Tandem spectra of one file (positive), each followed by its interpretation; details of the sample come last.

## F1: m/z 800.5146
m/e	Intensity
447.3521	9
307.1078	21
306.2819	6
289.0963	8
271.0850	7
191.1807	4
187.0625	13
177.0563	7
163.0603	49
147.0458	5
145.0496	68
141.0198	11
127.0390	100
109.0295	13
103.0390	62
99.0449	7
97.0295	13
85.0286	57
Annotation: Likely formula C42H70O13 ([M+NH4]+, ion C42H74NO13+). Estimated probability 0.95. RT = 272 s.
Peaks: 85.0286: C4H5O2+; 99.0449: C5H7O2+; 103.0390: C4H7O3+; 127.0390: C6H7O3+; 145.0496: C6H9O4+; 163.0603: C6H11O5+; 187.0625: C11H9NO2+•

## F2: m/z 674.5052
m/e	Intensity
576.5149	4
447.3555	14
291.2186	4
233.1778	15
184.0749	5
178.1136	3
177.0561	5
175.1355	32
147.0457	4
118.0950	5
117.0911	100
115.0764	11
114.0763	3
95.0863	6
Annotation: The ion is C33H72NO12+. Estimated probability 0.99. RT = 283 s.
Peaks: 95.0863: C7H11+; 115.0764: C6H11O2+; 117.0911: C6H13O2+; 175.1355: C12H17N+•; 184.0749: C12H10NO+; 233.1778: C15H23NO+•

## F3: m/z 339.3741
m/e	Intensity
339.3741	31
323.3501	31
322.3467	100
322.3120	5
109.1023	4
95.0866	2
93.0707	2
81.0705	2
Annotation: Likely formula C22H46N2 ([M+H]+, ion C22H47N2+). Likely class: Organonitrogen compounds. Estimated probability 0.96. RT = 288 s.
Peaks: 322.3467: C22H44N+; 339.3741: C22H47N2+ (precursor)
Possible structures for C22H46N2 [M+H]+ (probability): N'-[(Z)-octadec-9-enyl]butane-1,4-diamine, CCCCCCCCC=CCCCCCCCCNCCCCN (0.46); CCCCCCCCC=CCCCCCCCCCNCCCN (in silico) (0.04); other (0.50)

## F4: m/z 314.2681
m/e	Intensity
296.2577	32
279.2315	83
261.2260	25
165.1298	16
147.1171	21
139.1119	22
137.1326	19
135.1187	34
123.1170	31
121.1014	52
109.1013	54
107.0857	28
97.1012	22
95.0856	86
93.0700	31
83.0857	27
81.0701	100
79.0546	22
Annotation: The ion is C18H36NO3+. Estimated probability 1.00. RT = 292 s.
Peaks: 79.0546: C6H7+; 81.0701: C6H9+; 83.0857: C6H11+; 93.0700: C7H9+; 95.0856: C7H11+; 97.1012: C7H13+; 107.0857: C8H11+; 109.1013: C8H13+; 121.1014: C9H13+; 123.1170: C9H15+; 137.1326: C10H17+; 139.1119: C9H15O+; 147.1171: C11H15+; 279.2315: C18H31O2+; 296.2577: C18H34NO2+

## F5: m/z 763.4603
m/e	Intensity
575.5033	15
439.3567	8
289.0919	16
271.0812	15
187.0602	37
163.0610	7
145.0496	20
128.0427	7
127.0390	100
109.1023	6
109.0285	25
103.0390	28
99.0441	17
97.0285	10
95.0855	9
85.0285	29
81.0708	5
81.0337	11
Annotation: The ion is C42H67O12+. Estimated probability 0.98. RT = 295 s.
Peaks: 81.0337: C5H5O+; 81.0708: C6H9+; 85.0285: C4H5O2+; 95.0855: C7H11+; 97.0285: C5H5O2+; 99.0441: C5H7O2+; 103.0390: C4H7O3+; 109.0285: C6H5O2+; 127.0390: C6H7O3+; 145.0496: C6H9O4+; 163.0610: C6H11O5+; 187.0602: C8H11O5+; 271.0812: C12H15O7+; 289.0919: C12H17O8+; 439.3567: C30H47O2+

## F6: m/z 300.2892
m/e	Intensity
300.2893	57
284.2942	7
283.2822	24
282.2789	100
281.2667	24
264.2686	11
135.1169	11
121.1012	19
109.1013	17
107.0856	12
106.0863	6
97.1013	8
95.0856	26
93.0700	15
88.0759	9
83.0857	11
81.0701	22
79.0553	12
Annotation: The ion is C18H38NO2+. Estimated probability 1.00. RT = 296 s.
Peaks: 81.0701: C6H9+; 83.0857: C6H11+; 88.0759: C4H10NO+; 93.0700: C7H9+; 95.0856: C7H11+; 97.1013: C7H13+; 106.0863: C4H12NO2+; 107.0856: C8H11+; 109.1013: C8H13+; 121.1012: C9H13+; 135.1169: C10H15+; 264.2686: C18H34N+; 282.2789: C18H36NO+; 300.2893: C18H38NO2+ (precursor)

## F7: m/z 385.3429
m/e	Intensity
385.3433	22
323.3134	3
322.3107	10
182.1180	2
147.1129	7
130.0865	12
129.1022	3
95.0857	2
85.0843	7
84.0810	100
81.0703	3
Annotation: Likely formula C22H44N2O3 ([M+H]+, ion C22H45N2O3+). Likely class: Carboxylic acids and derivatives. Estimated probability 0.98. RT = 307 s.
Peaks: 84.0810: C5H10N+; 130.0865: C6H12NO2+; 147.1129: C6H15N2O2+; 322.3107: C21H40NO+; 385.3433: C22H45N2O3+ (precursor)
Possible structures for C22H44N2O3 [M+H]+ (probability): 2-amino-6-(hexadecanoylamino)hexanoic acid, CCCCCCCCCCCCCCCC(=O)NCCCCC(N)C(=O)O (0.18); Lys-C16:0, CCCCCCCCCCCCCCCC(=O)NC(CCCCN)C(=O)O (0.12); other (0.70)

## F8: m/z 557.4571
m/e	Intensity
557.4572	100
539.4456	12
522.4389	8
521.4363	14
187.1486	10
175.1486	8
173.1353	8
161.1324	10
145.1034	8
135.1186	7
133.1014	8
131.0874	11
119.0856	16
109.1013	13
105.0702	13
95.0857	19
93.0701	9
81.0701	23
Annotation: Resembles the [M+H]+ spectrum of DG 36:6 (m/z 613.4827); the precursor differs by -C3H4O. Ion C36H61O4+, neutral C36H60O4. The link is tentative. RT = 312 s.
Peaks: 81.0701: C6H9+; 93.0701: C7H9+; 95.0857: C7H11+; 105.0702: C8H9+; 109.1013: C8H13+; 119.0856: C9H11+; 133.1014: C10H13+; 161.1324: C12H17+; 175.1486: C13H19+; 187.1486: C14H19+; 557.4572: C36H61O4+ (precursor)

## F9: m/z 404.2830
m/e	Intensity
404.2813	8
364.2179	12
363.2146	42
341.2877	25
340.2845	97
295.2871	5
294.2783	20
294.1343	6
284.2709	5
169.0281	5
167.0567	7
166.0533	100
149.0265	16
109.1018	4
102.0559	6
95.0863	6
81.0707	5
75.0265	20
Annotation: Likely formula C21H41NO4S ([M+H]+, ion C21H42NO4S+). Likely class: Carboxylic acids and derivatives. Estimated probability 0.95. RT = 321 s.
Peaks: 75.0265: C3H7S+; 81.0707: C6H9+; 95.0863: C7H11+; 102.0559: C4H8NO2+; 109.1018: C8H13+; 149.0265: C5H9O3S+; 166.0533: C5H12NO3S+; 294.2783: C19H36NO+; 340.2845: C20H38NO3+; 404.2813: C21H42NO4S+ (precursor)
Possible structures for C21H41NO4S [M+H]+ (probability): 2-(hexadecanoylamino)-4-methylsulfinylbutanoic acid, CCCCCCCCCCCCCCCC(=O)NC(CCS(C)=O)C(=O)O (in silico) (0.14); other (0.86)

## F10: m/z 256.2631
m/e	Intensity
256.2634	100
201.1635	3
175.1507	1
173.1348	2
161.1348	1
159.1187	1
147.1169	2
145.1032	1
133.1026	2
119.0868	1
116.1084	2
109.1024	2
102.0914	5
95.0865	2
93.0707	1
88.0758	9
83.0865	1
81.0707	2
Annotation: Likely formula C16H33NO ([M+H]+, ion C16H34NO+). Estimated probability 0.90. RT = 340 s.
Peaks: 81.0707: C6H9+; 83.0865: C6H11+; 88.0758: C4H10NO+; 93.0707: C7H9+; 95.0865: C7H11+; 102.0914: C5H12NO+; 256.2634: C16H34NO+ (precursor)

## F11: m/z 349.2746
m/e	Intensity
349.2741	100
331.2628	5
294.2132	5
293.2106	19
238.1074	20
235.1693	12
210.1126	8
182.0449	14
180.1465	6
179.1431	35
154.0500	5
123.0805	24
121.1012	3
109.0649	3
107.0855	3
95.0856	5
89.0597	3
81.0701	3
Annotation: The ion is C22H37O3+. Estimated probability 0.92. RT = 340 s.
Peaks: 81.0701: C6H9+; 95.0856: C7H11+; 107.0855: C8H11+; 109.0649: C7H9O+; 121.1012: C9H13+; 123.0805: C8H11O+; 179.1431: C12H19O+; 235.1693: C15H23O2+; 293.2106: C18H29O3+; 331.2628: C22H35O2+; 349.2741: C22H37O3+ (precursor)

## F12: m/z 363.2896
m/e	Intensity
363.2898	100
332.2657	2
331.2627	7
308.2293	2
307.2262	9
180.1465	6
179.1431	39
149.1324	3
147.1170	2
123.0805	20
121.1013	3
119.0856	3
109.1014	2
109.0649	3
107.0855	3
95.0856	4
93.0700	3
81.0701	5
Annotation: The ion is C23H39O3+. Estimated probability 0.96. RT = 341 s.
Peaks: 81.0701: C6H9+; 93.0700: C7H9+; 95.0856: C7H11+; 107.0855: C8H11+; 109.0649: C7H9O+; 109.1014: C8H13+; 119.0856: C9H11+; 121.1013: C9H13+; 123.0805: C8H11O+; 147.1170: C11H15+; 149.1324: C11H17+; 179.1431: C12H19O+; 307.2262: C19H31O3+; 331.2627: C22H35O2+; 363.2898: C23H39O3+ (precursor)

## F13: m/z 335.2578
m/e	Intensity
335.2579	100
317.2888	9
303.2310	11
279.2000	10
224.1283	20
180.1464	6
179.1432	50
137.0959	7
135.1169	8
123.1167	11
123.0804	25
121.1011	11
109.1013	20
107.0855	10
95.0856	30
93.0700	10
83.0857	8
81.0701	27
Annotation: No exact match. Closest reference: FA 18:3 ([M+H]+ 279.2319), shifted by +56.0262 (+C3H4O). Ion C21H35O3+, neutral C21H34O3. The scaffold is a hypothesis. RT = 347 s.
Peaks: 81.0701: C6H9+; 83.0857: C6H11+; 93.0700: C7H9+; 95.0856: C7H11+; 107.0855: C8H11+; 109.1013: C8H13+; 121.1011: C9H13+; 123.0804: C8H11O+; 123.1167: C9H15+; 135.1169: C10H15+; 137.0959: C9H13O+; 179.1432: C12H19O+; 335.2579: C21H35O3+ (precursor)

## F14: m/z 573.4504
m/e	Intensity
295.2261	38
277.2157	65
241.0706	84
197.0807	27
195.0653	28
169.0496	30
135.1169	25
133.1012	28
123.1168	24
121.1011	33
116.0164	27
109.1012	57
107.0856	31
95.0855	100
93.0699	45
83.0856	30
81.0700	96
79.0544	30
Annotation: The ion is C36H61O5+. Estimated probability 0.96. RT = 352 s.
Peaks: 79.0544: C6H7+; 81.0700: C6H9+; 83.0856: C6H11+; 93.0699: C7H9+; 95.0855: C7H11+; 107.0856: C8H11+; 109.1012: C8H13+; 121.1011: C9H13+; 123.1168: C9H15+; 133.1012: C10H13+; 135.1169: C10H15+; 169.0496: C8H9O4+; 195.0653: C10H11O4+; 197.0807: C10H13O4+; 277.2157: C18H29O2+; 295.2261: C18H31O3+

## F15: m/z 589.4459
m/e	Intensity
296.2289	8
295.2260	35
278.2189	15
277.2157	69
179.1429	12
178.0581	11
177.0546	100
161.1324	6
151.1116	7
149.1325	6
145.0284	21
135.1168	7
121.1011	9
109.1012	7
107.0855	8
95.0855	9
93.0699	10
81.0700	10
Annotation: The ion is C36H61O6+. Estimated probability 0.97. RT = 353 s.
Peaks: 81.0700: C6H9+; 93.0699: C7H9+; 95.0855: C7H11+; 107.0855: C8H11+; 109.1012: C8H13+; 121.1011: C9H13+; 135.1168: C10H15+; 145.0284: C9H5O2+; 149.1325: C11H17+; 151.1116: C10H15O+; 161.1324: C12H17+; 177.0546: C10H9O3+; 179.1429: C12H19O+; 277.2157: C18H29O2+; 295.2260: C18H31O3+

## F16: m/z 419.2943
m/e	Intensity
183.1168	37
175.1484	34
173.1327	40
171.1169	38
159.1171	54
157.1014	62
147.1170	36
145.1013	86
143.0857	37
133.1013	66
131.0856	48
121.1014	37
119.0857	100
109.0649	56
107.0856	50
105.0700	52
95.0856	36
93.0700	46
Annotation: Ion formula probably C29H39O2+. Estimated probability 0.64. RT = 354 s.
Peaks: 93.0700: C7H9+; 95.0856: C7H11+; 105.0700: C8H9+; 107.0856: C8H11+; 109.0649: C7H9O+; 119.0857: C9H11+; 121.1014: C9H13+; 131.0856: C10H11+; 133.1013: C10H13+; 143.0857: C11H11+; 145.1013: C11H13+; 147.1170: C11H15+; 157.1014: C12H13+; 159.1171: C12H15+; 171.1169: C13H15+; 173.1327: C13H17+; 175.1484: C13H19+; 183.1168: C14H15+

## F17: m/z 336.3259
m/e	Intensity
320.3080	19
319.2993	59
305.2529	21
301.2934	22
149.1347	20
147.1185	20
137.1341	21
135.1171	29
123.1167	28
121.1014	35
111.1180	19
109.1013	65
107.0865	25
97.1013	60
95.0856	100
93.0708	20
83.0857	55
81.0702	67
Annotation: The ion is C22H42NO+. Estimated probability 0.99. RT = 357 s.
Peaks: 81.0702: C6H9+; 83.0857: C6H11+; 93.0708: C7H9+; 95.0856: C7H11+; 97.1013: C7H13+; 107.0865: C8H11+; 109.1013: C8H13+; 121.1014: C9H13+; 123.1167: C9H15+; 135.1171: C10H15+; 319.2993: C22H39O+

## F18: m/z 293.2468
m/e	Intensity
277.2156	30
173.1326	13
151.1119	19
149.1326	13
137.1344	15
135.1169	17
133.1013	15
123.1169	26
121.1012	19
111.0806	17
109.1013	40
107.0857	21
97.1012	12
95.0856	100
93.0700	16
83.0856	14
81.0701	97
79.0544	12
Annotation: The ion is C19H33O2+. Likely class: Fatty Acyls. Estimated probability 1.00. RT = 363 s.
Peaks: 79.0544: C6H7+; 81.0701: C6H9+; 83.0856: C6H11+; 93.0700: C7H9+; 95.0856: C7H11+; 97.1012: C7H13+; 107.0857: C8H11+; 109.1013: C8H13+; 111.0806: C7H11O+; 121.1012: C9H13+; 123.1169: C9H15+; 133.1013: C10H13+; 135.1169: C10H15+; 149.1326: C11H17+; 151.1119: C10H15O+; 277.2156: C18H29O2+

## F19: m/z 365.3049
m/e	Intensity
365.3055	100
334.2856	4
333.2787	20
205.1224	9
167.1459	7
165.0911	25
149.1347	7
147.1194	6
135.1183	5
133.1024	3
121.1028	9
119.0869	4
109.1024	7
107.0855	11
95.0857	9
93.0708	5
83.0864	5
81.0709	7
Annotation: The ion is C23H41O3+. Estimated probability 0.99. RT = 370 s.
Peaks: 81.0709: C6H9+; 83.0864: C6H11+; 93.0708: C7H9+; 95.0857: C7H11+; 107.0855: C8H11+; 165.0911: C10H13O2+; 333.2787: C22H37O2+; 334.2856: C22H38O2+•; 365.3055: C23H41O3+ (precursor)
Possible structures for C23H40O3 [M+H]+ (probability): COCC12CCC(C)(O)CC1CCC1C3CCC(C(C)O)C3(C)CCC12 (0.14); COCC1(O)CCC2(C)C(CCC3C2CCC2(C)C(C(C)O)CCC32)C1 (0.04); other (0.82)

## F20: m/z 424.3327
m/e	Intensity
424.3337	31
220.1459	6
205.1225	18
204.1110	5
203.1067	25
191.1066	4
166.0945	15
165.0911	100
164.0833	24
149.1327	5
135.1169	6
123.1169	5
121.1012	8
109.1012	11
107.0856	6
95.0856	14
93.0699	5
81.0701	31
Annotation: Level 4: C29H44O2+. RT = 371 s.
Peaks: 81.0701: C6H9+; 93.0699: C7H9+; 95.0856: C7H11+; 107.0856: C8H11+; 109.1012: C8H13+; 121.1012: C9H13+; 123.1169: C9H15+; 135.1169: C10H15+; 149.1327: C11H17+; 164.0833: C10H12O2+•; 165.0911: C10H13O2+; 191.1066: C12H15O2+; 203.1067: C13H15O2+; 205.1225: C13H17O2+; 424.3337: C29H44O2+ (precursor)

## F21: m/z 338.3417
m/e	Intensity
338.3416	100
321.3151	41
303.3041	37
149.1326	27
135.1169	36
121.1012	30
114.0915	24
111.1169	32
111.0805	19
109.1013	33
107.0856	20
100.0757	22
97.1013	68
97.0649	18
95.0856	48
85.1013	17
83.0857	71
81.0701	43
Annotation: The ion is C22H44NO+. May be an in-source fragment. Estimated probability 1.00. RT = 371 s.
Peaks: 81.0701: C6H9+; 83.0857: C6H11+; 85.1013: C6H13+; 95.0856: C7H11+; 97.0649: C6H9O+; 97.1013: C7H13+; 100.0757: C5H10NO+; 107.0856: C8H11+; 109.1013: C8H13+; 111.0805: C7H11O+; 111.1169: C8H15+; 114.0915: C6H12NO+; 121.1012: C9H13+; 135.1169: C10H15+; 149.1326: C11H17+; 303.3041: C22H39+; 321.3151: C22H41O+; 338.3416: C22H44NO+ (precursor)

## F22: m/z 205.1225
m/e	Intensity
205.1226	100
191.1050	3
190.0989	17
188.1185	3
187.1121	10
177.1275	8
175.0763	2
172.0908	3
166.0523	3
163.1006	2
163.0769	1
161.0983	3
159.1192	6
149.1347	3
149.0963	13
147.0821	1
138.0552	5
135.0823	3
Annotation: The ion is C13H17O2+. Estimated probability 0.98. RT = 371 s.
Peaks: 149.0963: C10H13O+; 175.0763: C11H11O2+; 177.1275: C12H17O+; 187.1121: C13H15O+; 190.0989: C12H14O2+•; 205.1226: C13H17O2+ (precursor)
Possible structures for C13H16O2 [M+H]+ (probability): 2,5,7,8-tetramethyl-2H-chromen-6-ol, Cc1c(C)c2c(c(C)c1O)C=CC(C)O2 (0.19); other (0.81)

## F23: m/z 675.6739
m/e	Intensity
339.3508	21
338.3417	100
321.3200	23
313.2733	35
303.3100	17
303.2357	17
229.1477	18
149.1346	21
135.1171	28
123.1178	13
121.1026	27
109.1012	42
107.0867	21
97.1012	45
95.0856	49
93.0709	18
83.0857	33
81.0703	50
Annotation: The ion is C44H87N2O2+. Likely class: Fatty Acyls. Estimated probability 0.99. RT = 372 s.
Peaks: 81.0703: C6H9+; 83.0857: C6H11+; 95.0856: C7H11+; 97.1012: C7H13+; 109.1012: C8H13+; 123.1178: C9H15+; 135.1171: C10H15+; 338.3417: C22H44NO+

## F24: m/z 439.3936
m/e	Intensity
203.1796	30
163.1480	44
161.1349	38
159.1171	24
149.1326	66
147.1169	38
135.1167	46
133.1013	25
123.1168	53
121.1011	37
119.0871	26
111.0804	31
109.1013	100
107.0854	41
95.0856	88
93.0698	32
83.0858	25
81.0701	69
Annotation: Ion formula probably C31H51O+. Estimated probability 0.82. RT = 395 s.
Peaks: 81.0701: C6H9+; 83.0858: C6H11+; 93.0698: C7H9+; 95.0856: C7H11+; 107.0854: C8H11+; 109.1013: C8H13+; 111.0804: C7H11O+; 121.1011: C9H13+; 123.1168: C9H15+; 133.1013: C10H13+; 135.1167: C10H15+; 147.1169: C11H15+; 149.1326: C11H17+; 159.1171: C12H15+; 163.1480: C12H19+; 203.1796: C15H23+

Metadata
Organism: Zea mays with Bacillus subtilis
Mass spectrometer: Q-Exactive
Preparation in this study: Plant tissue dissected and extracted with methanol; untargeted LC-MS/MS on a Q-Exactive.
Sample: treatment: Bacillus subtilis inoculation; extract: methanol; material: corn plant tissue
Project: Corn-Bacillus Interaction V
